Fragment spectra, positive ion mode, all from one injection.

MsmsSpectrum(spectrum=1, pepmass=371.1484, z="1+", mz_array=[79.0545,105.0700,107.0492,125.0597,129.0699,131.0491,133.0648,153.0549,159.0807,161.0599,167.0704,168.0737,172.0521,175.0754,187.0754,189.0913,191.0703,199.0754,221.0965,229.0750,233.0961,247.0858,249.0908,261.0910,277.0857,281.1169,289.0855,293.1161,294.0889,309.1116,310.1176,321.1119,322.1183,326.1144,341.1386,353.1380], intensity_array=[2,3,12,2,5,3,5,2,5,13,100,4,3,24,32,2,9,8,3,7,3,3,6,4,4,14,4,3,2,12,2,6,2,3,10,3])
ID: Best ion formula, uncertain: C21H23O6+. Estimated probability 0.88. RT 3.0 min.
Peak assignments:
107.0492: C7H7O+
129.0699: C10H9+
133.0648: C9H9O+
159.0807: C11H11O+
161.0599: C10H9O2+
167.0704: C9H11O3+
175.0754: C11H11O2+
187.0754: C12H11O2+
191.0703: C11H11O3+
199.0754: C13H11O2+
249.0908: C17H13O2+
277.0857: C18H13O3+
281.1169: C18H17O3+
289.0855: C19H13O3+
309.1116: C19H17O4+
321.1119: C20H17O4+
341.1386: C20H21O5+

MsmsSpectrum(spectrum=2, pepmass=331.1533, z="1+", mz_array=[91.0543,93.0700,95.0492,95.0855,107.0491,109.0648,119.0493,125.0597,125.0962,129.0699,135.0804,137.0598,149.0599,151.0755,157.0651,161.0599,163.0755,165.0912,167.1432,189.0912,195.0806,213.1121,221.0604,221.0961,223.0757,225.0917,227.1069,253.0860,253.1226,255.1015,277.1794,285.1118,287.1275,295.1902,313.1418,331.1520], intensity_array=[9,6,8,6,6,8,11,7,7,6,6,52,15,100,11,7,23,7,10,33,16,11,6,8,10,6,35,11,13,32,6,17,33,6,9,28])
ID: The ion is C19H23O5+. Estimated probability 1.00. RT 3.0 min.
Peak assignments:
91.0543: C7H7+
93.0700: C7H9+
95.0492: C6H7O+
95.0855: C7H11+
107.0491: C7H7O+
109.0648: C7H9O+
119.0493: C8H7O+
125.0597: C7H9O2+
129.0699: C10H9+
137.0598: C8H9O2+
149.0599: C9H9O2+
151.0755: C9H11O2+
157.0651: C11H9O+
161.0599: C10H9O2+
163.0755: C10H11O2+
165.0912: C10H13O2+
167.1432: C11H19O+
189.0912: C12H13O2+
195.0806: C14H11O+
213.1121: C11H17O4+
221.0961: C16H13O+
225.0917: C15H13O2+
227.1069: C15H15O2+
253.0860: C16H13O3+
253.1226: C17H17O2+
255.1015: C16H15O3+
285.1118: C17H17O4+
287.1275: C17H19O4+
331.1520: C19H23O5+ precursor

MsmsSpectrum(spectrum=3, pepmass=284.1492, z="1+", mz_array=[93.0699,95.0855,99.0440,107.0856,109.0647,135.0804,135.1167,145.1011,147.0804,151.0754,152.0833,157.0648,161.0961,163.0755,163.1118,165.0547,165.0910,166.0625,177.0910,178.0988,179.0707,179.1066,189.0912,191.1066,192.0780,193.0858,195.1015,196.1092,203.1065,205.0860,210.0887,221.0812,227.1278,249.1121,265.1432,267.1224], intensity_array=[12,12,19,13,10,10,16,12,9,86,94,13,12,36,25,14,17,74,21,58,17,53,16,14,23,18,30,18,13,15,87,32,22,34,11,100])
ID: C14H22NO5+; most likely C14H18O5 as [M+NH4]+. No structure assigned. Estimated probability 0.99. RT 3.1 min.
Peak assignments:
93.0699: C7H9+
95.0855: C7H11+
99.0440: C5H7O2+
107.0856: C8H11+
109.0647: C7H9O+
135.1167: C10H15+
145.1011: C11H13+
147.0804: C10H11O+
151.0754: C9H11O2+
152.0833: C9H12O2+•
157.0648: C11H9O+
161.0961: C11H13O+
163.0755: C10H11O2+
163.1118: C11H15O+
165.0547: C9H9O3+
165.0910: C10H13O2+
166.0625: C9H10O3+•
177.0910: C11H13O2+
178.0988: C11H14O2+•
179.0707: C10H11O3+
179.1066: C11H15O2+
189.0912: C12H13O2+
191.1066: C12H15O2+
192.0780: C11H12O3+•
193.0858: C11H13O3+
195.1015: C11H15O3+
196.1092: C11H16O3+•
203.1065: C13H15O2+
205.0860: C12H13O3+
210.0887: C11H14O4+•
221.0812: C12H13O4+
227.1278: C12H19O4+
249.1121: C14H17O4+
267.1224: C14H19O5+

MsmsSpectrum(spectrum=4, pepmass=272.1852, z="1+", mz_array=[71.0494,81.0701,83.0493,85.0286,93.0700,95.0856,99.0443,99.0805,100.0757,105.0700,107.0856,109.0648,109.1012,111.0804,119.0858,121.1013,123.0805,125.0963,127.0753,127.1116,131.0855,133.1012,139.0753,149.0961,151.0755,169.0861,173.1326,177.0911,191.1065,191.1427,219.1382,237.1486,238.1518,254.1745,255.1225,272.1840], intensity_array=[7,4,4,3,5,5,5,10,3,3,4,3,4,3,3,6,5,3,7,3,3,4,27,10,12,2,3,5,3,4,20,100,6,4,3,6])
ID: C14H26NO4+; most likely C14H22O4 as [M+NH4]+. No structure assigned. Estimated probability 0.98. RT 3.1 min.
Peak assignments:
71.0494: C4H7O+
81.0701: C6H9+
83.0493: C5H7O+
93.0700: C7H9+
95.0856: C7H11+
99.0443: C5H7O2+
99.0805: C6H11O+
107.0856: C8H11+
109.1012: C8H13+
127.0753: C7H11O2+
139.0753: C8H11O2+
149.0961: C10H13O+
177.0911: C11H13O2+
219.1382: C14H19O2+
237.1486: C14H21O3+
272.1840: C14H26NO4+ precursor
Structure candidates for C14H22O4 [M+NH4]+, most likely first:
tetradecane-2,5,8,11-tetrone, CCCC(=O)CCC(=O)CCC(=O)CCC(C)=O, p=0.15
none of these, p=0.85

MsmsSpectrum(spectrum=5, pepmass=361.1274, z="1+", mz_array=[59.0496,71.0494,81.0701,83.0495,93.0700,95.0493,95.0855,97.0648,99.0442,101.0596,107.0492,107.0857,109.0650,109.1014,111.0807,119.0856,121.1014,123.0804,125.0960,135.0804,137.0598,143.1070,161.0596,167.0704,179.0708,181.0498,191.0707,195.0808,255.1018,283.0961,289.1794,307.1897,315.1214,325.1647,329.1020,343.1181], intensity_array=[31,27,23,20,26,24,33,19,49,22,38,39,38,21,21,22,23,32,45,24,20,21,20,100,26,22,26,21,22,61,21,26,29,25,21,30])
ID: C19H21O7+; most likely C19H20O7 as [M+H]+. No structure assigned. Estimated probability 0.92. RT 3.1 min.
Peak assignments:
59.0496: C3H7O+
71.0494: C4H7O+
81.0701: C6H9+
83.0495: C5H7O+
93.0700: C7H9+
95.0493: C6H7O+
95.0855: C7H11+
97.0648: C6H9O+
99.0442: C5H7O2+
101.0596: C5H9O2+
107.0492: C7H7O+
107.0857: C8H11+
109.0650: C7H9O+
109.1014: C8H13+
111.0807: C7H11O+
119.0856: C9H11+
137.0598: C8H9O2+
143.1070: C8H15O2+
161.0596: C10H9O2+
167.0704: C9H11O3+
179.0708: C10H11O3+
181.0498: C9H9O4+
191.0707: C11H11O3+
195.0808: C14H11O+
255.1018: C16H15O3+
283.0961: C17H15O4+
315.1214: C18H19O5+
329.1020: C18H17O6+
343.1181: C19H19O6+
Structure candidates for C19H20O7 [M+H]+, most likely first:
COc1cc(C2Oc3c(OC)cc(C=O)cc3C2CO)cc(OC)c1O, p=0.15
none of these, p=0.85

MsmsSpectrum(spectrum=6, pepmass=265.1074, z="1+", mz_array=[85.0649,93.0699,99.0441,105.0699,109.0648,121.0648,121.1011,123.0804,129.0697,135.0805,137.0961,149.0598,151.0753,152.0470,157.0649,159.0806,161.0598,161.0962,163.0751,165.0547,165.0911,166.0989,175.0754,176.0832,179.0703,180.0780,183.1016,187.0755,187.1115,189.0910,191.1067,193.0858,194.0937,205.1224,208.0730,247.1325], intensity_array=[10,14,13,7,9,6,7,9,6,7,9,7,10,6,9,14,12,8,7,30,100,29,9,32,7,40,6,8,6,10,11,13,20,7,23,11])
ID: The ion is C14H17O5+. Estimated probability 0.93. RT 3.1 min.
Peak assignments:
85.0649: C5H9O+
93.0699: C7H9+
99.0441: C5H7O2+
105.0699: C8H9+
109.0648: C7H9O+
121.0648: C8H9O+
129.0697: C10H9+
137.0961: C9H13O+
149.0598: C9H9O2+
151.0753: C9H11O2+
157.0649: C11H9O+
159.0806: C11H11O+
161.0598: C10H9O2+
161.0962: C11H13O+
163.0751: C10H11O2+
165.0547: C9H9O3+
165.0911: C10H13O2+
166.0989: C10H14O2+•
175.0754: C11H11O2+
176.0832: C11H12O2+•
179.0703: C10H11O3+
180.0780: C10H12O3+•
183.1016: C10H15O3+
187.0755: C12H11O2+
187.1115: C13H15O+
189.0910: C12H13O2+
191.1067: C12H15O2+
193.0858: C11H13O3+
194.0937: C11H14O3+•
208.0730: C11H12O4+•

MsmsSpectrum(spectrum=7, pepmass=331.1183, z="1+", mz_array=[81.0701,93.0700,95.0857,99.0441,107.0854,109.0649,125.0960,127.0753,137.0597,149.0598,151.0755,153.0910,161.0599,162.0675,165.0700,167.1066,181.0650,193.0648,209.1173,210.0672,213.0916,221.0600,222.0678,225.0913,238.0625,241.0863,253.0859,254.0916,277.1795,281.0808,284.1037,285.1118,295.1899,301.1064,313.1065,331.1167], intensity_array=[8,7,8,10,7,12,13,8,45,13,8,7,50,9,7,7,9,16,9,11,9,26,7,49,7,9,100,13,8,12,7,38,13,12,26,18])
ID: C18H19O6+; most likely C18H18O6 as [M+H]+. No structure assigned. Estimated probability 0.96. RT 3.2 min.
Peak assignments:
81.0701: C6H9+
93.0700: C7H9+
95.0857: C7H11+
99.0441: C5H7O2+
107.0854: C8H11+
109.0649: C7H9O+
127.0753: C7H11O2+
137.0597: C8H9O2+
149.0598: C9H9O2+
151.0755: C9H11O2+
153.0910: C9H13O2+
161.0599: C10H9O2+
165.0700: C13H9+
167.1066: C10H15O2+
181.0650: C13H9O+
193.0648: C14H9O+
210.0672: C14H10O2+•
213.0916: C14H13O2+
221.0600: C15H9O2+
225.0913: C15H13O2+
241.0863: C15H13O3+
253.0859: C16H13O3+
281.0808: C17H13O4+
285.1118: C17H17O4+
301.1064: C17H17O5+
313.1065: C18H17O5+
331.1167: C18H19O6+ precursor
Structure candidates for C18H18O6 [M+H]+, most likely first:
Ficusal, COc1cc(C2Oc3c(OC)cc(C=O)cc3C2CO)ccc1O, p=0.37
COc1cc(O)cc(C2Oc3c(OC)cc(C=O)cc3C2CO)c1, p=0.04
3,4-bis(4-hydroxy-3-methoxyphenyl)oxolan-2-one, COc1cc(C2COC(=O)C2c2ccc(O)c(OC)c2)ccc1O, p=0.03
none of these, p=0.56

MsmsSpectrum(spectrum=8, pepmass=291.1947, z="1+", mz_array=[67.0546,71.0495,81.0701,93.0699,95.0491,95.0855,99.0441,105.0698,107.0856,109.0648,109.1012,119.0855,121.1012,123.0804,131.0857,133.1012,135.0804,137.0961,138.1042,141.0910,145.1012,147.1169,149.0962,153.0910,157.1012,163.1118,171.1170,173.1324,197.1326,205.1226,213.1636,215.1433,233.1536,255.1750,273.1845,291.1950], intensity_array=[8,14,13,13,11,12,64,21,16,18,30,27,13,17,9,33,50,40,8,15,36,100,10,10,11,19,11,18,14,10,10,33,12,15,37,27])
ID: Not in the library, but it fragments like androstanedione (CC12CCC3C(CCC4CC(=O)CCC43C)C1CCC2=O) offset by +1.9793 = +O -CH2. So [M+H]+ of C18H26O3. Treat the relationship as a lead only. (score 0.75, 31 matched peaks). RT 3.2 min.
Peak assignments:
71.0495: C4H7O+
81.0701: C6H9+
93.0699: C7H9+
95.0491: C6H7O+
95.0855: C7H11+
99.0441: C5H7O2+
105.0698: C8H9+
107.0856: C8H11+
109.0648: C7H9O+
109.1012: C8H13+
119.0855: C9H11+
131.0857: C10H11+
137.0961: C9H13O+
145.1012: C11H13+
147.1169: C11H15+
149.0962: C10H13O+
157.1012: C12H13+
163.1118: C11H15O+
171.1170: C13H15+
173.1324: C13H17+
197.1326: C15H17+
213.1636: C16H21+
215.1433: C15H19O+
233.1536: C15H21O2+
255.1750: C18H23O+
273.1845: C18H25O2+
291.1950: C18H27O3+ precursor

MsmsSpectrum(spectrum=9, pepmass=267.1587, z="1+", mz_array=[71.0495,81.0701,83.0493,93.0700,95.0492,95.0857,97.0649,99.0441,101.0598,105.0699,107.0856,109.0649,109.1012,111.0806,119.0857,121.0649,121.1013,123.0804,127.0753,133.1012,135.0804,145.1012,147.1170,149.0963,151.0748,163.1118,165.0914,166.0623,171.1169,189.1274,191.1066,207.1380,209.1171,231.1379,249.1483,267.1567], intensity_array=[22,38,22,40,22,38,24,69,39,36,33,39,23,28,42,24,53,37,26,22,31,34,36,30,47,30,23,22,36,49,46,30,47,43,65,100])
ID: Unknown. RT 3.2 min.

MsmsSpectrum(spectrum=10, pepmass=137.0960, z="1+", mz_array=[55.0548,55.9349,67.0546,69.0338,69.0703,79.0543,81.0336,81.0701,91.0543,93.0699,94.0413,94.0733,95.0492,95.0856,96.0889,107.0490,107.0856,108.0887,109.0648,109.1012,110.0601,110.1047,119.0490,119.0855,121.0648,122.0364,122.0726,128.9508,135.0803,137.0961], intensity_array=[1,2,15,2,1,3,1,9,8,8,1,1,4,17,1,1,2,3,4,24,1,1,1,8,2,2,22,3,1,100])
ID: The ion is C9H13O+. Estimated probability 1.00. RT 3.2 min.
Peak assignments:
67.0546: C5H7+
69.0338: C4H5O+
79.0543: C6H7+
81.0701: C6H9+
91.0543: C7H7+
93.0699: C7H9+
95.0492: C6H7O+
95.0856: C7H11+
107.0856: C8H11+
109.0648: C7H9O+
109.1012: C8H13+
119.0855: C9H11+
121.0648: C8H9O+
122.0726: C8H10O+•
137.0961: C9H13O+ precursor

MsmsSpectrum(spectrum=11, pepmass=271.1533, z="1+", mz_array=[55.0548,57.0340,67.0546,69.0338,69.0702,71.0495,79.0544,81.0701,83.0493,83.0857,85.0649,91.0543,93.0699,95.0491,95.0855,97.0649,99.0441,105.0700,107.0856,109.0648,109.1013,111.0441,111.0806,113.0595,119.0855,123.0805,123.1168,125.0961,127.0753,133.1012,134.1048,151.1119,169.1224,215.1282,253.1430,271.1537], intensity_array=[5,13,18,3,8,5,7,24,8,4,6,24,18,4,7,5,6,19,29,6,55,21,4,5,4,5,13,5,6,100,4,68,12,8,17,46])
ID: The ion is C14H23O5+. Estimated probability 0.99. RT 3.2 min.
Peak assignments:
55.0548: C4H7+
57.0340: C3H5O+
67.0546: C5H7+
69.0702: C5H9+
71.0495: C4H7O+
79.0544: C6H7+
81.0701: C6H9+
83.0493: C5H7O+
83.0857: C6H11+
85.0649: C5H9O+
91.0543: C7H7+
93.0699: C7H9+
95.0855: C7H11+
97.0649: C6H9O+
99.0441: C5H7O2+
105.0700: C8H9+
107.0856: C8H11+
109.0648: C7H9O+
109.1013: C8H13+
111.0441: C6H7O2+
111.0806: C7H11O+
113.0595: C6H9O2+
123.1168: C9H15+
127.0753: C7H11O2+
151.1119: C10H15O+
169.1224: C10H17O2+
215.1282: C11H19O4+
253.1430: C14H21O4+
271.1537: C14H23O5+ precursor

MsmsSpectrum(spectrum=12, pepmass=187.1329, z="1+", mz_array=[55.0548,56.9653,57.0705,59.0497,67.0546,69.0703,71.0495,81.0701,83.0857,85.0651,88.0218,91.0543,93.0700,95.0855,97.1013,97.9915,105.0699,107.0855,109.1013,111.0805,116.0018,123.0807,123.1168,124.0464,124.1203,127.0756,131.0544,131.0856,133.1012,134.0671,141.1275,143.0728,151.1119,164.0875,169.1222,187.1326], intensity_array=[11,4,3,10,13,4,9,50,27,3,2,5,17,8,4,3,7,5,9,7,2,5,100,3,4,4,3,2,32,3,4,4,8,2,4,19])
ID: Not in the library, but it fragments like 3-hydroxy-8-undecenoic acid (CCC=CCCCCC(O)CC(=O)O) offset by -14.0157 = -CH2. So [M+H]+ of C10H18O3. The formula is firmer than the structure. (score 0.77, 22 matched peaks). RT 3.2 min.
Peak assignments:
55.0548: C4H7+
57.0705: C4H9+
59.0497: C3H7O+
67.0546: C5H7+
69.0703: C5H9+
71.0495: C4H7O+
81.0701: C6H9+
83.0857: C6H11+
85.0651: C5H9O+
91.0543: C7H7+
93.0700: C7H9+
95.0855: C7H11+
97.1013: C7H13+
105.0699: C8H9+
107.0855: C8H11+
109.1013: C8H13+
123.1168: C9H15+
127.0756: C7H11O2+
141.1275: C9H17O+
151.1119: C10H15O+
169.1222: C10H17O2+
187.1326: C10H19O3+ precursor

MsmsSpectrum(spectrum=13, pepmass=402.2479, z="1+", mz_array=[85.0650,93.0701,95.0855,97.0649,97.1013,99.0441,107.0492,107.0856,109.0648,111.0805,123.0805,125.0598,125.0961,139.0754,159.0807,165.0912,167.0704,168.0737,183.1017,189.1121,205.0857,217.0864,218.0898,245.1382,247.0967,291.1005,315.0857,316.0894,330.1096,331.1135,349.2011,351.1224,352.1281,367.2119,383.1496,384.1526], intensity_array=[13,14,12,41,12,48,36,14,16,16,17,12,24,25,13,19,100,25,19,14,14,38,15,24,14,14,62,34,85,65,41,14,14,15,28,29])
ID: C20H36NO7+; most likely C20H32O7 as [M+NH4]+. No structure assigned. Estimated probability 0.96. RT 3.2 min.
Peak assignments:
85.0650: C5H9O+
93.0701: C7H9+
95.0855: C7H11+
97.0649: C6H9O+
97.1013: C7H13+
99.0441: C5H7O2+
107.0492: C7H7O+
107.0856: C8H11+
109.0648: C7H9O+
111.0805: C7H11O+
125.0598: C7H9O2+
139.0754: C8H11O2+
159.0807: C11H11O+
165.0912: C10H13O2+
167.0704: C9H11O3+
183.1017: C10H15O3+
189.1121: C9H17O4+
205.0857: C12H13O3+
217.0864: C13H13O3+
245.1382: C12H21O5+
349.2011: C20H29O5+
367.2119: C20H31O6+
Structure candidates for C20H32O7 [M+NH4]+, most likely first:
Botcinin E, CCCCC(O)C=CC(=O)OC1C(C)OC2(C)C(O)C(C)C(=O)OC2C1C, p=0.11
none of these, p=0.89

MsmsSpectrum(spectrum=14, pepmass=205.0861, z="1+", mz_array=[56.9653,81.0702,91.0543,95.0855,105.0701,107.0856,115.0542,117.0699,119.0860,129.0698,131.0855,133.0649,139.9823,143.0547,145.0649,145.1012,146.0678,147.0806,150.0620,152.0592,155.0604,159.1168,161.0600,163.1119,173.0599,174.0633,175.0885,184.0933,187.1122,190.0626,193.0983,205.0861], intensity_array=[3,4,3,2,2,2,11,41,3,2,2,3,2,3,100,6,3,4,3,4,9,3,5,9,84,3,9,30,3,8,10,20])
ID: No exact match. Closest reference: Sinapyl alcohol, COc1cc(C=CCO)cc(OC)c1O ([M+H-H2O]+ 193.0859), shifted by +12.0000 (+C). That gives C12H13O3+. The formula is firmer than the structure. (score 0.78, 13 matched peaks). RT 3.3 min.
Peak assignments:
81.0702: C6H9+
91.0543: C7H7+
105.0701: C8H9+
107.0856: C8H11+
115.0542: C9H7+
117.0699: C9H9+
119.0860: C9H11+
129.0698: C10H9+
131.0855: C10H11+
133.0649: C9H9O+
145.0649: C10H9O+
147.0806: C10H11O+
161.0600: C10H9O2+
173.0599: C11H9O2+
205.0861: C12H13O3+ precursor

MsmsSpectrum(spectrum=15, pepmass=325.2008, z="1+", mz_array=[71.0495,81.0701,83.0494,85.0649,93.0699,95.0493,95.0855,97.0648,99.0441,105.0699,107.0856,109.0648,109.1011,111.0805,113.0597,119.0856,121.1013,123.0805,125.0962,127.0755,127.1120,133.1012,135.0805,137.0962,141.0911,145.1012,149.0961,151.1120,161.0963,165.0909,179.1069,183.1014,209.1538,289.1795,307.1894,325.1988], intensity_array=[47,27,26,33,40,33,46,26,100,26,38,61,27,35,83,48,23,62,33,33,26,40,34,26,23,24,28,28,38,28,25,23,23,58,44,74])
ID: No confident match or formula. RT 3.3 min.

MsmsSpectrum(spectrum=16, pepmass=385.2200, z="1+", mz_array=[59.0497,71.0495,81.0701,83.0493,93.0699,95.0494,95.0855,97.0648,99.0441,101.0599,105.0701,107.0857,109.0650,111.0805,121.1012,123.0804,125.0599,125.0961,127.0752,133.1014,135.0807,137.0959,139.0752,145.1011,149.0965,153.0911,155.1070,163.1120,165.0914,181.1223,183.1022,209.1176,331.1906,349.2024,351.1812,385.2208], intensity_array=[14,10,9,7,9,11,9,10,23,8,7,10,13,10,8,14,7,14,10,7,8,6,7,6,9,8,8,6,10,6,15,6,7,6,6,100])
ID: The ion is C20H33O7+. Another ion of the same compound would help confirm this. Estimated probability 0.92. RT 3.3 min.
Peak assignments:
59.0497: C3H7O+
71.0495: C4H7O+
81.0701: C6H9+
83.0493: C5H7O+
93.0699: C7H9+
95.0494: C6H7O+
95.0855: C7H11+
97.0648: C6H9O+
99.0441: C5H7O2+
101.0599: C5H9O2+
105.0701: C8H9+
107.0857: C8H11+
109.0650: C7H9O+
111.0805: C7H11O+
125.0599: C7H9O2+
127.0752: C7H11O2+
137.0959: C9H13O+
139.0752: C8H11O2+
145.1011: C11H13+
149.0965: C10H13O+
153.0911: C9H13O2+
155.1070: C9H15O2+
163.1120: C11H15O+
165.0914: C10H13O2+
181.1223: C11H17O2+
183.1022: C10H15O3+
209.1176: C12H17O3+
331.1906: C20H27O4+
349.2024: C20H29O5+
351.1812: C19H27O6+
385.2208: C20H33O7+ precursor

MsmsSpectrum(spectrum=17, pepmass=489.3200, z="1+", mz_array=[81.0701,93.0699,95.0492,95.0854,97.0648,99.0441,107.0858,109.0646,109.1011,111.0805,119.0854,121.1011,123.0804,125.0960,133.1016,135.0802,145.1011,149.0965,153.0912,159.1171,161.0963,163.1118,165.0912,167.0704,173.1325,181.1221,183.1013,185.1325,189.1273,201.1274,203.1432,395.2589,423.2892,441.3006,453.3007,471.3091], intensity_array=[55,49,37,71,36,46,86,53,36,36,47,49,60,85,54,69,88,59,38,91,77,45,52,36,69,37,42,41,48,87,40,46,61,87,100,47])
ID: The ion is C29H45O6+. Estimated probability 1.00. RT 3.3 min.
Peak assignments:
81.0701: C6H9+
93.0699: C7H9+
95.0492: C6H7O+
95.0854: C7H11+
97.0648: C6H9O+
99.0441: C5H7O2+
107.0858: C8H11+
109.0646: C7H9O+
109.1011: C8H13+
111.0805: C7H11O+
119.0854: C9H11+
145.1011: C11H13+
149.0965: C10H13O+
153.0912: C9H13O2+
159.1171: C12H15+
161.0963: C11H13O+
163.1118: C11H15O+
165.0912: C10H13O2+
167.0704: C9H11O3+
173.1325: C13H17+
181.1221: C11H17O2+
183.1013: C10H15O3+
185.1325: C14H17+
189.1273: C13H17O+
201.1274: C14H17O+
203.1432: C14H19O+
395.2589: C26H35O3+
423.2892: C28H39O3+
441.3006: C28H41O4+
453.3007: C29H41O4+
471.3091: C29H43O5+

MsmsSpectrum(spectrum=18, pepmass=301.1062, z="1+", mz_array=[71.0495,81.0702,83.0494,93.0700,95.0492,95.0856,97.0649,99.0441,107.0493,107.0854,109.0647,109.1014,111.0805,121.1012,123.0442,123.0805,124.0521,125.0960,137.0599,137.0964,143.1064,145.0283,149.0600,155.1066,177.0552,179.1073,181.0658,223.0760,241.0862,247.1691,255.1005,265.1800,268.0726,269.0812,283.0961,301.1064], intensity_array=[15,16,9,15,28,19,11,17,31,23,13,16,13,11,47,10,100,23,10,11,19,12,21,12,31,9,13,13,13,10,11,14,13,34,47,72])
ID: The ion is C17H17O5+. Estimated probability 1.00. RT 3.3 min.
Peak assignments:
71.0495: C4H7O+
81.0702: C6H9+
83.0494: C5H7O+
93.0700: C7H9+
95.0492: C6H7O+
95.0856: C7H11+
97.0649: C6H9O+
99.0441: C5H7O2+
107.0493: C7H7O+
107.0854: C8H11+
109.0647: C7H9O+
111.0805: C7H11O+
123.0442: C7H7O2+
124.0521: C7H8O2+•
137.0599: C8H9O2+
137.0964: C9H13O+
145.0283: C9H5O2+
149.0600: C9H9O2+
177.0552: C10H9O3+
181.0658: C13H9O+
223.0760: C15H11O2+
241.0862: C15H13O3+
255.1005: C16H15O3+
268.0726: C16H12O4+•
269.0812: C16H13O4+
283.0961: C17H15O4+
301.1064: C17H17O5+ precursor

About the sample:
Organism or sample type: Homo sapiens
Mass spectrometer: Q Exactive
Material: nasal cavity
Clinical group: healthy
Method: C18 positive ESI, Q Exactive
Extract: ethanol-water (9:1)
Dataset: Amerindians UrbanizationGradient
Repository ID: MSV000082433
